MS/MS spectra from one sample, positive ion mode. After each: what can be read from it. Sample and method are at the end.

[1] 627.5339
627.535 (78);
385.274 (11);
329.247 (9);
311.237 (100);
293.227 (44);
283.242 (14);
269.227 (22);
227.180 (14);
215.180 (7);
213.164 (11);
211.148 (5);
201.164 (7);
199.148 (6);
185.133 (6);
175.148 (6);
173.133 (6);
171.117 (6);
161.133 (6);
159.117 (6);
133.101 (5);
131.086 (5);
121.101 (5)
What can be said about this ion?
The ion is C41H71O4+. Confidence 0.99. It comes off at 3668 s.
Assigned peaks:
121.101 C9H13+
131.086 C10H11+
133.101 C10H13+
159.117 C12H15+
161.133 C12H17+
171.117 C13H15+
173.133 C13H17+
175.148 C13H19+
185.133 C14H17+
199.148 C15H19+
201.164 C15H21+
211.148 C16H19+
213.164 C16H21+
215.180 C16H23+
227.180 C17H23+
269.227 C20H29+
283.242 C21H31+
293.227 C22H29+
311.237 C22H31O+
329.247 C22H33O2+
385.274 C25H37O3+
627.535 precursor

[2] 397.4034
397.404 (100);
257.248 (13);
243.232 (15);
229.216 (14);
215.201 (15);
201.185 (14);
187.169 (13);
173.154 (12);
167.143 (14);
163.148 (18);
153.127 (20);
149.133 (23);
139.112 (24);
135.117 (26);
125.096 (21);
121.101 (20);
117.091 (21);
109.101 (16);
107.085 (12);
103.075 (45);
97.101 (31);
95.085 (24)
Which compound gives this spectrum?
Best ion formula, uncertain: C26H53O2+. Confidence 0.85. It comes off at 3677 s.
Assigned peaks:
95.085 C7H11+
97.101 C7H13+
103.075 C5H11O2+
107.085 C8H11+
109.101 C8H13+
117.091 C6H13O2+
121.101 C9H13+
125.096 C8H13O+
135.117 C10H15+
139.112 C9H15O+
149.133 C11H17+
153.127 C10H17O+
163.148 C12H19+
167.143 C11H19O+
173.154 C10H21O2+
187.169 C11H23O2+
201.185 C12H25O2+ (loss of C14H28)
215.201 C13H27O2+ (loss of C13H26)
229.216 C14H29O2+ (loss of C12H24)
243.232 C15H31O2+ (loss of C11H22)
257.248 C16H33O2+ (loss of C10H20)
397.404 precursor

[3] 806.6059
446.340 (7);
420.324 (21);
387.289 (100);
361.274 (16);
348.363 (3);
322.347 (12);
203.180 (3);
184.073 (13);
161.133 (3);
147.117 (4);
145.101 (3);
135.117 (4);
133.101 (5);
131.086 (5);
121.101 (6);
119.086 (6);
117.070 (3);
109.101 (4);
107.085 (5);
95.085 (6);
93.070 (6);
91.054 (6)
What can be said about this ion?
The ion is C47H85NO7P+. Confidence 0.99. It comes off at 3700 s.
Assigned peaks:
91.054 C7H7+
93.070 C7H9+
95.085 C7H11+
107.085 C8H11+
119.086 C9H11+
121.101 C9H13+
131.086 C10H11+
133.101 C10H13+
184.073 C5H15NO4P+
322.347 C22H44N+
361.274 C23H37O3+
387.289 C25H39O3+
420.324 C22H47NO4P+
446.340 C24H49NO4P+

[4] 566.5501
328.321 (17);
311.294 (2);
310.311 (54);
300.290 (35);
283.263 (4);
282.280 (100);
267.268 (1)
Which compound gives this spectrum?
Ion C36H72NO3+, likely [M+H]+ of C36H71NO3; structure open. Class: Fatty Acyls. Confidence 0.99. It comes off at 3709 s.
Structure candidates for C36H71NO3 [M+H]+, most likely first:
N-hexadecanoyl-N-(2-hydroxyethyl)octadecanamide, CCCCCCCCCCCCCCCCCC(=O)N(CCO)C(=O)CCCCCCCCCCCCCCC: 0.06
CCCCCCCCCCCCCCCCCC(=O)NCCOC(=O)CCCCCCCCCCCCCCC (in silico): 0.03
CCCCCCCCCCCCCCCCCC(=O)OCCNC(=O)CCCCCCCCCCCCCCC (in silico): 0.03
not listed: 0.88
Assigned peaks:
282.280 C18H36NO+
300.290 C18H38NO2+
310.311 C20H40NO+
328.321 C20H42NO2+

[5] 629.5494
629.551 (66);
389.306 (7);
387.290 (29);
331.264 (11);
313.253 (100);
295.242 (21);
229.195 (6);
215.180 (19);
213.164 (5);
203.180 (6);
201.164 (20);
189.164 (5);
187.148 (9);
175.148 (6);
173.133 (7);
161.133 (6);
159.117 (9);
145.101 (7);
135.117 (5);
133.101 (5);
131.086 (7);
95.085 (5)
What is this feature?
The ion is C41H73O4+. Confidence 1.00. It comes off at 3715 s.
Assigned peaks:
95.085 C7H11+
131.086 C10H11+
133.101 C10H13+
135.117 C10H15+
145.101 C11H13+
159.117 C12H15+
161.133 C12H17+
173.133 C13H17+
175.148 C13H19+
187.148 C14H19+
189.164 C14H21+
201.164 C15H21+
203.180 C15H23+
213.164 C16H21+
215.180 C16H23+
229.195 C17H25+
295.242 C22H31+
313.253 C22H33O+
331.264 C22H35O2+
387.290 C25H39O3+
389.306 C25H41O3+
629.551 precursor

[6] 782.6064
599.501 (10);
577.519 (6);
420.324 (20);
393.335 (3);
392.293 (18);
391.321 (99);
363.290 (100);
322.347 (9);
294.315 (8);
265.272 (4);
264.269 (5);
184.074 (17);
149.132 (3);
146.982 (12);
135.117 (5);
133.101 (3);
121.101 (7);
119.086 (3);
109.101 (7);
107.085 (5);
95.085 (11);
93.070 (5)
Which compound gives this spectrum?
The ion is C45H85NO7P+. Confidence 0.99. It comes off at 3748 s.
Assigned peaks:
93.070 C7H9+
95.085 C7H11+
107.085 C8H11+
109.101 C8H13+
121.101 C9H13+
135.117 C10H15+
184.074 C5H15NO4P+
264.269 C18H34N+
294.315 C20H40N+
322.347 C22H44N+
363.290 C23H39O3+
391.321 C25H43O3+
392.293 C20H43NO4P+
577.519 C37H69O4+

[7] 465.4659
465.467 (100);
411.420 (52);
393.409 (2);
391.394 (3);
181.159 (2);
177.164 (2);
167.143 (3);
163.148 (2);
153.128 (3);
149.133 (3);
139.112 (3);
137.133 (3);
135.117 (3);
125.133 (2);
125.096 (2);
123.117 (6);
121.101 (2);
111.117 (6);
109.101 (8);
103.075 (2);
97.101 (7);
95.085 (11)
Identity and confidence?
Best ion formula, uncertain: C31H61O2+. Another ion of the same compound would help confirm this. Confidence 0.60. It comes off at 3763 s.
Assigned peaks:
95.085 C7H11+
97.101 C7H13+
103.075 C5H11O2+
109.101 C8H13+
111.117 C8H15+
121.101 C9H13+
123.117 C9H15+
125.096 C8H13O+
125.133 C9H17+
135.117 C10H15+
137.133 C10H17+
139.112 C9H15O+
149.133 C11H17+
153.128 C10H17O+
163.148 C12H19+
167.143 C11H19O+
391.394 C27H51O+ (loss of C4H10O)
393.409 C27H53O+ (loss of C4H8O)
411.420 C27H55O2+ (loss of C4H6)
465.467 precursor

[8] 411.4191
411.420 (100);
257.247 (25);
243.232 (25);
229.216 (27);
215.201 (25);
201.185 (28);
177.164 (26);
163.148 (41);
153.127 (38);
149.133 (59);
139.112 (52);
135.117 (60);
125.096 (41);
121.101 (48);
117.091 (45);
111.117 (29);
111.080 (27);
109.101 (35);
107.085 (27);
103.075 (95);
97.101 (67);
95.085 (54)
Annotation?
The ion is C27H55O2+. Confidence 0.91. It comes off at 3764 s.
Assigned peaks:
95.085 C7H11+
97.101 C7H13+
103.075 C5H11O2+
107.085 C8H11+
109.101 C8H13+
111.080 C7H11O+
111.117 C8H15+
117.091 C6H13O2+
121.101 C9H13+
125.096 C8H13O+
135.117 C10H15+
139.112 C9H15O+
149.133 C11H17+
153.127 C10H17O+
163.148 C12H19+
177.164 C13H21+
201.185 C12H25O2+
215.201 C13H27O2+ (loss of C14H28)
229.216 C14H29O2+ (loss of C13H26)
243.232 C15H31O2+ (loss of C12H24)
257.247 C16H33O2+ (loss of C11H22)
411.420 precursor

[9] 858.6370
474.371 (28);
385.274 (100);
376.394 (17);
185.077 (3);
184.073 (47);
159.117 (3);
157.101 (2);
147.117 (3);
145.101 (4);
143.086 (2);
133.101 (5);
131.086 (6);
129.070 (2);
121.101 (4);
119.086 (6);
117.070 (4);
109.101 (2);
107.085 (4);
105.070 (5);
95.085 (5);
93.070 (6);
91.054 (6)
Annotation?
The ion is C51H89NO7P+. Confidence 0.98. It comes off at 3780 s.
Assigned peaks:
91.054 C7H7+
93.070 C7H9+
95.085 C7H11+
105.070 C8H9+
107.085 C8H11+
117.070 C9H9+
119.086 C9H11+
131.086 C10H11+
133.101 C10H13+
145.101 C11H13+
184.073 C5H15NO4P+
376.394 C26H50N+
385.274 C25H37O3+
474.371 C26H53NO4P+

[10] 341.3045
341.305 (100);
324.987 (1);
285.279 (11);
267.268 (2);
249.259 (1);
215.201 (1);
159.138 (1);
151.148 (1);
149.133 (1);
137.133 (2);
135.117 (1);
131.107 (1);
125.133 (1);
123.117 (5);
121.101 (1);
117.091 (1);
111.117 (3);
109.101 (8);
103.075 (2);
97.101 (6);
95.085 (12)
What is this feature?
The ion is C21H41O3+. Confidence 1.00. It comes off at 3805 s.
Assigned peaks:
95.085 C7H11+
97.101 C7H13+
103.075 C5H11O2+
109.101 C8H13+
111.117 C8H15+
117.091 C6H13O2+
121.101 C9H13+
123.117 C9H15+
125.133 C9H17+
131.107 C7H15O2+
135.117 C10H15+
137.133 C10H17+
149.133 C11H17+ (loss of C10H24O3)
151.148 C11H19+ (loss of C10H22O3)
159.138 C9H19O2+ (loss of C12H22O)
215.201 C13H27O2+ (loss of C8H14O)
267.268 C18H35O+ (loss of C3H6O2)
285.279 C18H37O2+ (loss of C3H4O)
341.305 precursor

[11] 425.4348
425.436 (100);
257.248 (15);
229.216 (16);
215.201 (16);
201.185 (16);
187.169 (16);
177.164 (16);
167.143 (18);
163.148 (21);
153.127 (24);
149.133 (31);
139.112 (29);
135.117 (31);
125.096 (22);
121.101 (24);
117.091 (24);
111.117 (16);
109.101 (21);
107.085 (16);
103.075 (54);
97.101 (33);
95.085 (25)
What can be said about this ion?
The ion is C28H57O2+. Confidence 0.98. It comes off at 3830 s.
Assigned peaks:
95.085 C7H11+
97.101 C7H13+
103.075 C5H11O2+
107.085 C8H11+
109.101 C8H13+
111.117 C8H15+
117.091 C6H13O2+
121.101 C9H13+
125.096 C8H13O+
135.117 C10H15+
139.112 C9H15O+
149.133 C11H17+
153.127 C10H17O+
163.148 C12H19+
167.143 C11H19O+
177.164 C13H21+
187.169 C11H23O2+
201.185 C12H25O2+
215.201 C13H27O2+
229.216 C14H29O2+ (loss of C14H28)
257.248 C16H33O2+ (loss of C12H24)
425.436 precursor

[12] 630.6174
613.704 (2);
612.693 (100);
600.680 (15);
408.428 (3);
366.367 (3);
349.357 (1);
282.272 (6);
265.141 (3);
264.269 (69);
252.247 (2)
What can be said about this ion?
ceramide; Cer 18:1;O2/24:1; C42H81NO3; [M+H-H2O]+. Double-bond positions are not determined. It comes off at 3838 s.
Assigned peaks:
264.269 C18H34N+

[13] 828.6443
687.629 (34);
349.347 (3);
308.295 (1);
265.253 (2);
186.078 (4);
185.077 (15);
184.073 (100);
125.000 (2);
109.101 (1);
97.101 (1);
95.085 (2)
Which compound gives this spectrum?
The ion is C47H91NO8P+. Confidence 0.98. It comes off at 3847 s.
Assigned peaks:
184.073 C5H15NO4P+
687.629 C45H83O4+ (loss of C2H8NO4P)

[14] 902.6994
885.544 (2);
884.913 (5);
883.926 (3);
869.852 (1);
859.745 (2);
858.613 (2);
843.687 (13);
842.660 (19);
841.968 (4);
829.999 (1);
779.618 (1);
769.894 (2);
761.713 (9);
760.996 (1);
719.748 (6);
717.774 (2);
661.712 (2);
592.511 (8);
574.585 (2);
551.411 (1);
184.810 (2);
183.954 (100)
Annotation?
Unknown. It comes off at 3855 s.

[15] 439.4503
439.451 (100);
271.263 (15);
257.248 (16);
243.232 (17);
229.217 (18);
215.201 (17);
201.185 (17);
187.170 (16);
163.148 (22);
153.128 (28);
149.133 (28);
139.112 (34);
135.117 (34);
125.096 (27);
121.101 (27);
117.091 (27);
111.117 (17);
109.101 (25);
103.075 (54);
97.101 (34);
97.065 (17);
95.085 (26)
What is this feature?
The ion is C29H59O2+. Class: Fatty Acyls. Confidence 0.95. It comes off at 3898 s.
Assigned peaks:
95.085 C7H11+
97.065 C6H9O+
97.101 C7H13+
103.075 C5H11O2+
109.101 C8H13+
111.117 C8H15+
117.091 C6H13O2+
121.101 C9H13+
125.096 C8H13O+
135.117 C10H15+
139.112 C9H15O+
149.133 C11H17+
153.128 C10H17O+
163.148 C12H19+
187.170 C11H23O2+
201.185 C12H25O2+
215.201 C13H27O2+
229.217 C14H29O2+
243.232 C15H31O2+ (loss of C14H28)
257.248 C16H33O2+ (loss of C13H26)
271.263 C17H35O2+ (loss of C12H24)
439.451 precursor

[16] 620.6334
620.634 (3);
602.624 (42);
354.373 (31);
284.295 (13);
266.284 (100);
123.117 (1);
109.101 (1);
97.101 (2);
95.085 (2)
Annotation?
The ion is C41H82NO2+. Confidence 1.00. It comes off at 3907 s.
Structure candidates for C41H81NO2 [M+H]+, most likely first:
CCCCCCCCCCCCCC=CC(O)C(C)NC(=O)CCCCCCCCCCCCCCCCCCCCCC (in silico): 0.21
not listed: 0.79
Assigned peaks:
266.284 C18H36N+
284.295 C18H38NO+
354.373 C23H48NO+
602.624 C41H80NO+ (loss of H2O)
620.634 precursor

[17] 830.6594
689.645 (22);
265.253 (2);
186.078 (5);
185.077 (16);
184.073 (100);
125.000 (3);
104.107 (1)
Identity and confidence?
The ion is C47H93NO8P+. Confidence 0.97. It comes off at 3963 s.
Assigned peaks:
184.073 C5H15NO4P+
689.645 C45H85O4+ (loss of C2H8NO4P)

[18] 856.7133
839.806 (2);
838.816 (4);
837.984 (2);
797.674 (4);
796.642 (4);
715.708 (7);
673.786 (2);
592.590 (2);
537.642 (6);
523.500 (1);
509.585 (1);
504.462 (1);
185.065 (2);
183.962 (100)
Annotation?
Not annotated. It comes off at 4068 s.

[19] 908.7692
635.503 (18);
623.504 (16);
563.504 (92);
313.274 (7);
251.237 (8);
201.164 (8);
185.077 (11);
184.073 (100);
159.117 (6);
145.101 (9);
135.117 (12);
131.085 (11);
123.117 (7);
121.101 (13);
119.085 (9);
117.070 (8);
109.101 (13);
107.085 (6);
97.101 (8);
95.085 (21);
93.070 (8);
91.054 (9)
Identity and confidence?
[M+NH4]+ of TG 55:7, C58H98O6 (rule-based lipid annotation). Sum composition; the individual chains are not resolved. It comes off at 4192 s.
Assigned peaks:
91.054 C7H7+
93.070 C7H9+
95.085 C7H11+
97.101 C7H13+
107.085 C8H11+
109.101 C8H13+
117.070 C9H9+
119.085 C9H11+
121.101 C9H13+
123.117 C9H15+
131.085 C10H11+
135.117 C10H15+
145.101 C11H13+
159.117 C12H15+
201.164 C15H21+
251.237 C17H31O+
313.274 C19H37O3+
563.504 C36H67O4+
623.504 C41H67O4+
635.503 C42H67O4+

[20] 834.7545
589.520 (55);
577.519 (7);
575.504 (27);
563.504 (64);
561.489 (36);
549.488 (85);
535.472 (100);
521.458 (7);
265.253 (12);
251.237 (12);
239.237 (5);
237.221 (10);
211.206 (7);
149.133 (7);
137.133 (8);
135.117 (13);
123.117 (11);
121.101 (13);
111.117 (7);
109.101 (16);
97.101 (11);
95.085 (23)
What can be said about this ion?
Lipid: TG 49:2 (C52H96O6, [M+NH4]+). It comes off at 4202 s.
Assigned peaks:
95.085 C7H11+
97.101 C7H13+
109.101 C8H13+
111.117 C8H15+
121.101 C9H13+
123.117 C9H15+
135.117 C10H15+
137.133 C10H17+
149.133 C11H17+
211.206 C14H27O+
237.221 C16H29O+
239.237 C16H31O+
251.237 C17H31O+
265.253 C18H33O+
521.458 C33H61O4+
535.472 C34H63O4+
549.488 C35H65O4+
561.489 C36H65O4+
563.504 C36H67O4+
575.504 C37H67O4+
577.519 C37H69O4+
589.520 C38H69O4+

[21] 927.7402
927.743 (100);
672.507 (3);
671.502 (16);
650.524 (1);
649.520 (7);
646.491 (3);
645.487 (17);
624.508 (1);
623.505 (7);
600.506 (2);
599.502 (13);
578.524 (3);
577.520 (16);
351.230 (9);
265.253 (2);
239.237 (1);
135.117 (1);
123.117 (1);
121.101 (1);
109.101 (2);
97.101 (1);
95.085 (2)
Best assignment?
Best ion formula, uncertain: C59H100NaO6+. It comes off at 4208 s.
Assigned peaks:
95.085 C7H11+
97.101 C7H13+
109.101 C8H13+
121.101 C9H13+
123.117 C9H15+
135.117 C10H15+
239.237 C16H31O+
265.253 C18H33O+
351.230 C22H32NaO2+
577.520 C37H69O4+
623.505 C41H67O4+
649.520 C43H69O4+
671.502 C43H68NaO4+
927.743 precursor

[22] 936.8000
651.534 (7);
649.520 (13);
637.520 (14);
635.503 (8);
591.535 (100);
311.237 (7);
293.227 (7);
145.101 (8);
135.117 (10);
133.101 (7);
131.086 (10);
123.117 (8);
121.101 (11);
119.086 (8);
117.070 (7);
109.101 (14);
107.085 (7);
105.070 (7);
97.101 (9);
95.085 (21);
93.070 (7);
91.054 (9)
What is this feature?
triacylglycerol; TG 57:7; C60H102O6; [M+NH4]+. It comes off at 4239 s.
Assigned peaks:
91.054 C7H7+
93.070 C7H9+
95.085 C7H11+
97.101 C7H13+
105.070 C8H9+
107.085 C8H11+
109.101 C8H13+
117.070 C9H9+
119.086 C9H11+
121.101 C9H13+
123.117 C9H15+
131.086 C10H11+
133.101 C10H13+
135.117 C10H15+
145.101 C11H13+
293.227 C22H29+
311.237 C22H31O+
591.535 C38H71O4+
635.503 C42H67O4+
637.520 C42H69O4+
649.520 C43H69O4+
651.534 C43H71O4+

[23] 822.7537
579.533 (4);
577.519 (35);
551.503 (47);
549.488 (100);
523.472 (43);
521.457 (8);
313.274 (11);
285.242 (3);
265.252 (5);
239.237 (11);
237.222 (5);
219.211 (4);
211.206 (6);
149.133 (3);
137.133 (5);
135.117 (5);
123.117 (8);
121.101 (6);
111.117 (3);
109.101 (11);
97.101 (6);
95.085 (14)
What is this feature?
triacylglycerol; TG 48:1; C51H96O6; [M+NH4]+. It comes off at 4242 s.
Assigned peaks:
95.085 C7H11+
97.101 C7H13+
109.101 C8H13+
121.101 C9H13+
123.117 C9H15+
135.117 C10H15+
137.133 C10H17+
211.206 C14H27O+
237.222 C16H29O+
239.237 C16H31O+
265.252 C18H33O+
313.274 C19H37O3+
521.457 C33H61O4+
523.472 C33H63O4+
549.488 C35H65O4+
551.503 C35H67O4+
577.519 C37H69O4+

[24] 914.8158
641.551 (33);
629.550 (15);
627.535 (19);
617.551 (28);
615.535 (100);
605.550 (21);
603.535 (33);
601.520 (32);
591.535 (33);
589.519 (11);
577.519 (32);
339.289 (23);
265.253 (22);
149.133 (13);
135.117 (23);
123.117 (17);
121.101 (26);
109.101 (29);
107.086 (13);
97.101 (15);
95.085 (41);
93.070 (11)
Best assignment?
[M+NH4]+ of TG 55:4, C58H104O6 (rule-based lipid annotation). It comes off at 4267 s.
Assigned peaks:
93.070 C7H9+
95.085 C7H11+
97.101 C7H13+
107.086 C8H11+
109.101 C8H13+
121.101 C9H13+
123.117 C9H15+
135.117 C10H15+
149.133 C11H17+
265.253 C18H33O+
339.289 C21H39O3+
577.519 C37H69O4+
589.519 C38H69O4+
591.535 C38H71O4+
601.520 C39H69O4+
603.535 C39H71O4+
605.550 C39H73O4+
615.535 C40H71O4+
617.551 C40H73O4+
627.535 C41H71O4+
629.550 C41H73O4+
641.551 C42H73O4+

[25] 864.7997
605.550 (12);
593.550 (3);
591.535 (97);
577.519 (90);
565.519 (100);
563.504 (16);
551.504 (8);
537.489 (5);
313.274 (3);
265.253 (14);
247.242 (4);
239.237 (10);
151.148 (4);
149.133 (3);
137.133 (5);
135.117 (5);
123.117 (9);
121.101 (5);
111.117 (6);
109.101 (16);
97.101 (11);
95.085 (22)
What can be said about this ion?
Lipid: TG 51:1 (C54H102O6, [M+NH4]+). It comes off at 4286 s.
Assigned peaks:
95.085 C7H11+
97.101 C7H13+
109.101 C8H13+
111.117 C8H15+
121.101 C9H13+
123.117 C9H15+
135.117 C10H15+
137.133 C10H17+
239.237 C16H31O+
247.242 C18H31+
265.253 C18H33O+
537.489 C34H65O4+
551.504 C35H67O4+
563.504 C36H67O4+
565.519 C36H69O4+
577.519 C37H69O4+
591.535 C38H71O4+
605.550 C39H73O4+

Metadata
Species: Homo sapiens
MS platform: LTQ Orbitrap Velos
Study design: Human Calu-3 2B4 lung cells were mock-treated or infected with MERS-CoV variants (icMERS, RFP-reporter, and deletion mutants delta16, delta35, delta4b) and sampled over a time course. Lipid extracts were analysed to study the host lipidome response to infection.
Sample metadata: material: Calu-3 2B4 cells; time: 3 hours; treatment: mock infection; method: lipidomics, positive mode
Data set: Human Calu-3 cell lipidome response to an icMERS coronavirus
